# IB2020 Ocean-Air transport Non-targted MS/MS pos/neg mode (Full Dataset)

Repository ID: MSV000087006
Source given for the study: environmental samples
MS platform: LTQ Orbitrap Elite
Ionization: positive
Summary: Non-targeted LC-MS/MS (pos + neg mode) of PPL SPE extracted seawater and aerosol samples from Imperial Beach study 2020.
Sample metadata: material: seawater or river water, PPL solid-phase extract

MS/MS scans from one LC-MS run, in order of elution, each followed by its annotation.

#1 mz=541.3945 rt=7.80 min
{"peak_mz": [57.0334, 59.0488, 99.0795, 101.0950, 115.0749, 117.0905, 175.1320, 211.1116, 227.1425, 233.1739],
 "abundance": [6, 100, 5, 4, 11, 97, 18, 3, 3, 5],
 "annotation": ["C3H5O+", "C3H7O+", "C6H11O+", "C6H13O+", "C6H11O2+", "C6H13O2+", "C9H19O3+", "", "", "C12H25O4+"]}
ID: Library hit: PPG (9); C27H56O10; [M+H]+; CC(O)COC(C)COC(C)COC(C)COC(C)COC(C)COC(C)COC(C)COC(C)CO. Class: Organic oxygen compounds > Organooxygen compounds.

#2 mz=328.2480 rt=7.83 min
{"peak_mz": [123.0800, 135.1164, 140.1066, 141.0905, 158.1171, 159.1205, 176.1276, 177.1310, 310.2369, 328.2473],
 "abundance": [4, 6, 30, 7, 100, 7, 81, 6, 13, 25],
 "annotation": ["C8H11O+", "C10H15+", "C8H14NO+", "", "C8H16NO2+", "", "C8H18NO3+", "", "C18H32NO3+", "precursor"]}
ID: [M+H]+ of C18H33NO4; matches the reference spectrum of CC(C)CC1NC(=O)CCCCCCCC(C)OC(=O)CC1O. A positional isomer or stereoisomer could give the same spectrum.

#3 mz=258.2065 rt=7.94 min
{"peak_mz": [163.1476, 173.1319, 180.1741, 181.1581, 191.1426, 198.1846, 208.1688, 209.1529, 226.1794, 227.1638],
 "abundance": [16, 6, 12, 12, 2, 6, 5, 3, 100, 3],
 "annotation": ["C12H19+", "C13H17+", "C12H22N+", "C12H21O+", "", "C12H24NO+", "C13H22NO+", "", "C13H24NO2+", ""]}
ID: Likely formula C14H27NO3 ([M+H]+, ion C14H28NO3+). Class: Fatty Acyls. Confidence 0.98.
Candidates for C14H27NO3 [M+H]+, with the chance of each: COC(=O)CCCCCCCCCCCC(N)=O (in silico): 9%; 14-amino-14-oxotetradecanoic acid, NC(=O)CCCCCCCCCCCCC(=O)O (in silico): 3%; something else: 88%

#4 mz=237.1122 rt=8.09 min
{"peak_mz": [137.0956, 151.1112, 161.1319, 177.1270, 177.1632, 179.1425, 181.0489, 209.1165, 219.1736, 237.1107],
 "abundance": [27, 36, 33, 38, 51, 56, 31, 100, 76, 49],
 "annotation": ["C9H13O+", "C10H15O+", "", "", "", "", "C9H9O4+", "C12H17O3+", "", "precursor"]}
ID: The ion is C13H17O4+. Confidence 0.99.

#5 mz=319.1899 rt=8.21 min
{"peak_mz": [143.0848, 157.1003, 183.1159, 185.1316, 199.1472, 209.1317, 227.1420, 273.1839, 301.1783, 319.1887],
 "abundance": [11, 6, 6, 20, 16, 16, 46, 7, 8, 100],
 "annotation": ["C11H11+", "C12H13+", "C14H15+", "C14H17+", "C15H19+", "C16H17+", "C16H19O+", "C18H25O2+", "C19H25O3+", "precursor"]}
ID: The ion is C19H27O4+. Confidence 1.00.

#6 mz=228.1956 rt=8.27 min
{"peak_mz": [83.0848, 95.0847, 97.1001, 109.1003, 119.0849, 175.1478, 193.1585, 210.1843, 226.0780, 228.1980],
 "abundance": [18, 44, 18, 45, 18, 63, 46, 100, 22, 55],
 "annotation": ["C6H11+", "C7H11+", "C7H13+", "C8H13+", "C9H11+", "C13H19+", "C13H21O+", "C13H24NO+", "", ""]}
ID: Likely formula C13H25NO2 ([M+H]+, ion C13H26NO2+). Confidence 0.83.
Candidates for C13H25NO2 [M+H]+, with the chance of each: 13-aminotridec-8-enoic acid, NCCCCC=CCCCCCCC(=O)O: 44%; something else: 56%

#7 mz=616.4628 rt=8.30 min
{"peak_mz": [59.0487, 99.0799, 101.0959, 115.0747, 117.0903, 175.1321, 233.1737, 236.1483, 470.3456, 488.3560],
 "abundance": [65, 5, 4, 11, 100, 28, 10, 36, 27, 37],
 "annotation": ["C3H7O+", "C6H11O+", "C6H13O+", "C6H11O2+", "C6H13O2+", "C9H19O3+", "C12H25O4+", "C10H22NO5+", "", ""]}
ID: The ion is C30H66NO11+. Class: Organooxygen compounds. Confidence 0.97.

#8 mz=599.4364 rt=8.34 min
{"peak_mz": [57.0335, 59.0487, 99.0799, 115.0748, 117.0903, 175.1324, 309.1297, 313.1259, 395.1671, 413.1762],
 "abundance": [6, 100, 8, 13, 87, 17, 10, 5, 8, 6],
 "annotation": ["C3H5O+", "C3H7O+", "C6H11O+", "C6H11O2+", "C6H13O2+", "C9H19O3+", "", "", "", ""]}
ID: [M+H]+ of C30H62O11. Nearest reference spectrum PPG (10), CC(O)COC(C)COC(C)COC(C)COC(C)COC(C)COC(C)COC(C)COC(C)COC(C)CO; the fit is partial, so an isomer is as likely.

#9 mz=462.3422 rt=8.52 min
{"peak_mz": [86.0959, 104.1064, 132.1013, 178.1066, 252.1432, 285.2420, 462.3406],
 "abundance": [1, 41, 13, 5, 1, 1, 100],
 "annotation": ["", "C5H14NO+", "C6H14NO2+", "C7H16NO4+", "", "", "precursor"]}
ID: The ion is C24H48NO7+. Confidence 0.90.

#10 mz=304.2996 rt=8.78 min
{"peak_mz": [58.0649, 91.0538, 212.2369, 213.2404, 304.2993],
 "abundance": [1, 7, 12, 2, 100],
 "annotation": ["C3H8N+", "C7H7+", "C14H30N+", "", "precursor"]}
ID: [M]+ of C21H38N: Benzododecinium, CCCCCCCCCCCC[N+](C)(C)Cc1ccccc1, or an isomer much like it. Confidence 0.97.
Candidates for C21H38N [M]+, with the chance of each: Benzododecinium, CCCCCCCCCCCC[N+](C)(C)Cc1ccccc1: 97%; something else: 3%

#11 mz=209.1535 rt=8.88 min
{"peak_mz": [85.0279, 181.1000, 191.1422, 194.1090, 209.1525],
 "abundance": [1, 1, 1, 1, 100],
 "annotation": ["C4H5O2+", "", "C13H19O+", "", "precursor"]}
ID: The ion is C13H21O2+. Confidence 0.98.
Candidates for C13H20O2 [M+H]+, with the chance of each: 1-(2,6,6-trimethylcyclohex-2-en-1-yl)butane-1,3-dione, CC(=O)CC(=O)C1C(C)=CCCC1(C)C: 11%; 1-(2,6,6-trimethylcyclohex-3-en-1-yl)butane-1,3-dione, CC(=O)CC(=O)C1C(C)C=CCC1(C)C: 6%; 2,8-bis(ethenyl)-1,7-dioxaspiro[5.5]undecane, C=CC1CCCC2(CCCC(C=C)O2)O1: 5%; something else: 78%

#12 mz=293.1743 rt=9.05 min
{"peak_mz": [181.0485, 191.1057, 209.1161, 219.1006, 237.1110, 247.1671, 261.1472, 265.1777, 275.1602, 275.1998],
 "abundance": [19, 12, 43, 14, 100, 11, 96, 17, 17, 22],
 "annotation": ["C9H9O4+", "C12H15O2+", "C12H17O3+", "C13H15O3+", "C13H17O4+", "C16H23O2+", "C16H21O3+", "C16H25O3+", "", ""]}
ID: The ion is C17H25O4+. Confidence 0.99.

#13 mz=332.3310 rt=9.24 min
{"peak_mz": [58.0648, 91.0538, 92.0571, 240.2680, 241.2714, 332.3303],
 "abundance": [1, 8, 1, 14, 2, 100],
 "annotation": ["C3H8N+", "C7H7+", "", "C16H34N+", "", "precursor"]}
ID: [M]+ of C23H42N: Benzyl-dimethyl-tetradecylammonium, CCCCCCCCCCCCCC[N+](C)(C)Cc1ccccc1, or an isomer much like it. Class: Benzene and substituted derivatives. Confidence 0.96.
Candidates for C23H42N [M]+, with the chance of each: Benzyl-dimethyl-tetradecylammonium, CCCCCCCCCCCCCC[N+](C)(C)Cc1ccccc1: 96%; something else: 4%

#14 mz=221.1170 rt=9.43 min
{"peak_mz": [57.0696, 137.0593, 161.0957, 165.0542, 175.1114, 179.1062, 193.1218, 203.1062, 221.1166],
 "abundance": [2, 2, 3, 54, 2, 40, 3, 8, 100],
 "annotation": ["", "", "C11H13O+", "C9H9O3+", "", "C11H15O2+", "C12H17O2+", "C13H15O2+", "precursor"]}
ID: The ion is C13H17O3+. Confidence 1.00.

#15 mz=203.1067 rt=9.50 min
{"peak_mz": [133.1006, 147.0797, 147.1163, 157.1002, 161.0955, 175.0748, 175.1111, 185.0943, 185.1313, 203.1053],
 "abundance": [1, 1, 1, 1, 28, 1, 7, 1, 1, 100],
 "annotation": ["", "", "", "C12H13+", "C11H13O+", "", "C12H15O+", "", "", "precursor"]}
ID: The ion is C13H15O2+. Confidence 1.00.

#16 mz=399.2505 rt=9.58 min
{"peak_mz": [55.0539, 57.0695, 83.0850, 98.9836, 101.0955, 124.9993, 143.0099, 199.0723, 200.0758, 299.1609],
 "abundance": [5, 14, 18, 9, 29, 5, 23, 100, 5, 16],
 "annotation": ["", "C4H9+", "C6H11+", "H4O4P+", "C6H13O+", "C2H6O4P+", "C2H8O5P+", "C6H16O5P+", "", "C12H28O6P+"]}
ID: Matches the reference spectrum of Tri(butoxyethyl)phosphate. Formula C18H39O7P, ion [M+H]+, structure CCCCOCCOP(=O)(OCCOCCCC)OCCOCCCC. Compound class: Organic acids and derivatives / Organic phosphoric acids and derivatives.

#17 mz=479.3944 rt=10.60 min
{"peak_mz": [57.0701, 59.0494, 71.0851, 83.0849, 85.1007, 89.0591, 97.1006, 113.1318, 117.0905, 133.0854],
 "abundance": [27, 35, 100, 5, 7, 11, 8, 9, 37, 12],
 "annotation": ["C4H9+", "C3H7O+", "C5H11+", "C6H11+", "C6H13+", "", "C7H13+", "C8H17+", "C6H13O2+", ""]}
ID: The ion is C26H55O7+. Class: Organooxygen compounds. Confidence 0.94.

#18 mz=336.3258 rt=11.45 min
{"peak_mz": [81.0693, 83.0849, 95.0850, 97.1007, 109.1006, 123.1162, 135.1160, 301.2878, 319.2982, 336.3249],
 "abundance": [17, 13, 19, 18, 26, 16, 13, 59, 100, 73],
 "annotation": ["C6H9+", "C6H11+", "C7H11+", "C7H13+", "C8H13+", "C9H15+", "C10H15+", "C22H37+", "C22H39O+", "precursor"]}
ID: The ion is C22H42NO+. Confidence 0.99.

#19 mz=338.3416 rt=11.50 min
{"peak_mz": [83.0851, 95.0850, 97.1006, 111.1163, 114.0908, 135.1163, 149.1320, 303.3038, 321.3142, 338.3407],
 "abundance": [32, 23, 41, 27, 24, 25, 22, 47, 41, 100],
 "annotation": ["C6H11+", "C7H11+", "C7H13+", "C8H15+", "C6H12NO+", "C10H15+", "C11H17+", "C22H39+", "C22H41O+", "precursor"]}
ID: C22H43NO, seen as [M+H]+: FA 22:1 amide. (fatty acid amide)

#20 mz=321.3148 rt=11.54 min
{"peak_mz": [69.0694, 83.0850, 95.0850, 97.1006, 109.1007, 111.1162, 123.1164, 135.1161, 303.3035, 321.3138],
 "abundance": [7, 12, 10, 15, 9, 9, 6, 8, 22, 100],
 "annotation": ["C5H9+", "C6H11+", "C7H11+", "C7H13+", "C8H13+", "C8H15+", "C9H15+", "C10H15+", "C22H39+", "precursor"]}
ID: The ion is C22H41O+. Class: Fatty Acyls. Confidence 1.00.

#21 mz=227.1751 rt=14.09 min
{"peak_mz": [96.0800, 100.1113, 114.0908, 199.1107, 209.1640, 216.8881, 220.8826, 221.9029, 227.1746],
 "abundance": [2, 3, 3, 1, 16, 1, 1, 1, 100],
 "annotation": ["C6H10N+", "C6H14N+", "C6H12NO+", "", "C12H21N2O+", "", "", "", "precursor"]}
ID: The ion is C12H23N2O2+. Confidence 0.99.

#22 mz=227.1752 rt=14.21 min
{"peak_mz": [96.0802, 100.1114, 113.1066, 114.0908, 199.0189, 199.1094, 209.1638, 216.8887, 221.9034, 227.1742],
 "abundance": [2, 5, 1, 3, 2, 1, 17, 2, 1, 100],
 "annotation": ["C6H10N+", "C6H14N+", "C6H13N2+", "C6H12NO+", "", "", "C12H21N2O+", "", "", "precursor"]}
ID: Likely formula C12H22N2O2 ([M+H]+, ion C12H23N2O2+). Confidence 0.90.
Candidates for C12H22N2O2 [M+H]+, with the chance of each: 1,8-diazacyclotetradeca-7,14-diene-7,14-diol, OC1=NCCCCCC(O)=NCCCCC1: 26%; 1,8-diazacyclotetradecane-2,7-dione, O=C1CCCCC(=O)NCCCCCCN1: 11%; 6-(3,4,5,6-tetrahydro-2H-azepin-7-ylamino)hexanoic acid, O=C(O)CCCCCNC1=NCCCCC1: 6%; something else: 57%

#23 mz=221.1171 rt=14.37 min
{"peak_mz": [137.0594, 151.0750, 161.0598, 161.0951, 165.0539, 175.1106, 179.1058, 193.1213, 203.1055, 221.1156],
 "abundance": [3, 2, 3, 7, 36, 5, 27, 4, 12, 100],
 "annotation": ["C8H9O2+", "C9H11O2+", "C10H9O2+", "C11H13O+", "C9H9O3+", "C12H15O+", "C11H15O2+", "C12H17O2+", "C13H15O2+", "precursor"]}
ID: The ion is C13H17O3+. Confidence 1.00.

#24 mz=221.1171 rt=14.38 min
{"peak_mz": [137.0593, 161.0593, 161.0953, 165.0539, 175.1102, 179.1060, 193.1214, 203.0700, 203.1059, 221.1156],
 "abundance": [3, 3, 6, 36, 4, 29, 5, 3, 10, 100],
 "annotation": ["C8H9O2+", "C10H9O2+", "C11H13O+", "C9H9O3+", "C12H15O+", "C11H15O2+", "C12H17O2+", "", "C13H15O2+", "precursor"]}
ID: The ion is C13H17O3+. Confidence 1.00.

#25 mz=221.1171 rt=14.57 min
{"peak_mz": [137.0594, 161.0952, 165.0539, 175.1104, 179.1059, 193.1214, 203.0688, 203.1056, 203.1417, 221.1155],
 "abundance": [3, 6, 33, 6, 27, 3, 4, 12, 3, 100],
 "annotation": ["C8H9O2+", "C11H13O+", "C9H9O3+", "C12H15O+", "C11H15O2+", "C12H17O2+", "", "C13H15O2+", "", "precursor"]}
ID: The ion is C13H17O3+. Confidence 1.00.

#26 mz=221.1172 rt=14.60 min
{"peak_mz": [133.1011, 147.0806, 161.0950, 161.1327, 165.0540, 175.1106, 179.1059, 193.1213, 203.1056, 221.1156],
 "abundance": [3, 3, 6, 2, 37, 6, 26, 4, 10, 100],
 "annotation": ["C10H13+", "C10H11O+", "C11H13O+", "", "C9H9O3+", "C12H15O+", "C11H15O2+", "C12H17O2+", "C13H15O2+", "precursor"]}
ID: The ion is C13H17O3+. Confidence 1.00.

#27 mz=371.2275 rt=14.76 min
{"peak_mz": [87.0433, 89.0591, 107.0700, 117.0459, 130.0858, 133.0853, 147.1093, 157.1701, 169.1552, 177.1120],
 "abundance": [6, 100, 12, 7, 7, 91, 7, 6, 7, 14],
 "annotation": ["C4H7O2+", "C4H9O2+", "C4H11O3+", "", "", "C6H13O3+", "", "", "", "C8H17O4+"]}
ID: [M+H]+ of C16H34O9: Octaethylene glycol, OCCOCCOCCOCCOCCOCCOCCOCCO, or an isomer much like it. Class: Organooxygen compounds. Confidence 0.92.
Candidates for C16H34O9 [M+H]+, with the chance of each: Octaethylene glycol, OCCOCCOCCOCCOCCOCCOCCOCCO: 45%; something else: 55%

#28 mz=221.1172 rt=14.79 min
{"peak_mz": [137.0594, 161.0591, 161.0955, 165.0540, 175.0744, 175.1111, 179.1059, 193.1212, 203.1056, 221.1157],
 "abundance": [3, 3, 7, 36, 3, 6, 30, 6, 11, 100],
 "annotation": ["C8H9O2+", "C10H9O2+", "C11H13O+", "C9H9O3+", "C11H11O2+", "C12H15O+", "C11H15O2+", "C12H17O2+", "C13H15O2+", "precursor"]}
ID: The ion is C13H17O3+. Confidence 1.00.

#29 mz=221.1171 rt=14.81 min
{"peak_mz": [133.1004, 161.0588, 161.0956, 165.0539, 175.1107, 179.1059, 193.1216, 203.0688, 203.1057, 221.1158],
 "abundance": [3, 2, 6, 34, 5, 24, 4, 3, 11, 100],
 "annotation": ["C10H13+", "C10H9O2+", "C11H13O+", "C9H9O3+", "C12H15O+", "C11H15O2+", "C12H17O2+", "", "C13H15O2+", "precursor"]}
ID: The ion is C13H17O3+. Confidence 1.00.

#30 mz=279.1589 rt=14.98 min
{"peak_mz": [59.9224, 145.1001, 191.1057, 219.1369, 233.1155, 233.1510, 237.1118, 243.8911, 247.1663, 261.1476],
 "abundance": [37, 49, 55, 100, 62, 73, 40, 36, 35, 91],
 "annotation": ["", "C11H13+", "C12H15O2+", "C14H19O2+", "C14H17O3+", "", "C13H17O4+", "", "", "C16H21O3+"]}
ID: The ion is C16H23O4+. Confidence 0.99.

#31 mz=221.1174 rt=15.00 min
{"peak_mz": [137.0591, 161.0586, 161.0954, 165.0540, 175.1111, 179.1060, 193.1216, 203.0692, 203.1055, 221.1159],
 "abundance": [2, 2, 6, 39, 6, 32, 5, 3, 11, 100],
 "annotation": ["C8H9O2+", "C10H9O2+", "C11H13O+", "C9H9O3+", "C12H15O+", "C11H15O2+", "C12H17O2+", "", "C13H15O2+", "precursor"]}
ID: The ion is C13H17O3+. Confidence 1.00.

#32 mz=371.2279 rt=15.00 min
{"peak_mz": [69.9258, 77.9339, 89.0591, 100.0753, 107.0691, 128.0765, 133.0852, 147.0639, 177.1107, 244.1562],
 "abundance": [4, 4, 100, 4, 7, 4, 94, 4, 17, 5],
 "annotation": ["", "", "C4H9O2+", "", "C4H11O3+", "", "C6H13O3+", "C6H11O4+", "C8H17O4+", ""]}
ID: [M+H]+ of C16H34O9: Octaethylene glycol, OCCOCCOCCOCCOCCOCCOCCOCCO, or an isomer much like it. Confidence 0.92.
Candidates for C16H34O9 [M+H]+, with the chance of each: Octaethylene glycol, OCCOCCOCCOCCOCCOCCOCCOCCO: 45%; something else: 55%

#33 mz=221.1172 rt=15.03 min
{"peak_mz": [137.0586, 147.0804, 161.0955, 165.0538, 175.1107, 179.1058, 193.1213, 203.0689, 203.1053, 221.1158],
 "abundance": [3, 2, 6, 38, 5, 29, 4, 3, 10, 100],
 "annotation": ["C8H9O2+", "C10H11O+", "C11H13O+", "C9H9O3+", "C12H15O+", "C11H15O2+", "C12H17O2+", "", "C13H15O2+", "precursor"]}
ID: The ion is C13H17O3+. Confidence 1.00.

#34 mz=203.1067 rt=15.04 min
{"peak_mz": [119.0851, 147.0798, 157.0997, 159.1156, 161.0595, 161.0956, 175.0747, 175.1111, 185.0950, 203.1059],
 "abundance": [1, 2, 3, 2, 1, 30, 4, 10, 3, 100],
 "annotation": ["C9H11+", "C10H11O+", "C12H13+", "C12H15+", "C10H9O2+", "C11H13O+", "C11H11O2+", "C12H15O+", "C13H13O+", "precursor"]}
ID: The ion is C13H15O2+. Confidence 1.00.

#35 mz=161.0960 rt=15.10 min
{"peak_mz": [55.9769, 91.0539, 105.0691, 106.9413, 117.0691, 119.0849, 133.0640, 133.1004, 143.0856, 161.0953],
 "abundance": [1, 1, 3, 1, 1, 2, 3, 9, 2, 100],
 "annotation": ["", "C7H7+", "C8H9+", "", "C9H9+", "C9H11+", "C9H9O+", "C10H13+", "C11H11+", "precursor"]}
ID: The ion is C11H13O+. May be an in-source fragment. Confidence 1.00.

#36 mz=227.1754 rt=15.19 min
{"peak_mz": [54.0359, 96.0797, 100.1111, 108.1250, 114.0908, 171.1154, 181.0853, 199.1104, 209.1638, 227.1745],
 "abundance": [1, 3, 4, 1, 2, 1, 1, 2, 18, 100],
 "annotation": ["", "C6H10N+", "C6H14N+", "", "C6H12NO+", "", "", "", "C12H21N2O+", "precursor"]}
ID: Likely formula C12H22N2O2 ([M+H]+, ion C12H23N2O2+). Confidence 0.90.
Candidates for C12H22N2O2 [M+H]+, with the chance of each: 1,8-diazacyclotetradeca-7,14-diene-7,14-diol, OC1=NCCCCCC(O)=NCCCCC1: 27%; 1,8-diazacyclotetradecane-2,7-dione, O=C1CCCCC(=O)NCCCCCCN1: 11%; 6-(3,4,5,6-tetrahydro-2H-azepin-7-ylamino)hexanoic acid, O=C(O)CCCCCNC1=NCCCCC1: 6%; something else: 56%

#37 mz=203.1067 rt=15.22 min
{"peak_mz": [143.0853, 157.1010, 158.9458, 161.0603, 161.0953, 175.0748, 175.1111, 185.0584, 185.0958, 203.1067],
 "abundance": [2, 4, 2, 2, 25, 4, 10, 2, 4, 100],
 "annotation": ["C11H11+", "C12H13+", "", "", "C11H13O+", "C11H11O2+", "C12H15O+", "", "C13H13O+", "precursor"]}
ID: The ion is C13H15O2+. Confidence 1.00.

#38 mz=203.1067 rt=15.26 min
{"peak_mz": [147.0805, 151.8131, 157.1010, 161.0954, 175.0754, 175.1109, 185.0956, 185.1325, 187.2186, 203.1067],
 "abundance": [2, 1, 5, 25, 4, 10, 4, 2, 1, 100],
 "annotation": ["C10H11O+", "", "C12H13+", "C11H13O+", "C11H11O2+", "C12H15O+", "C13H13O+", "", "", "precursor"]}
ID: The ion is C13H15O2+. Confidence 1.00.
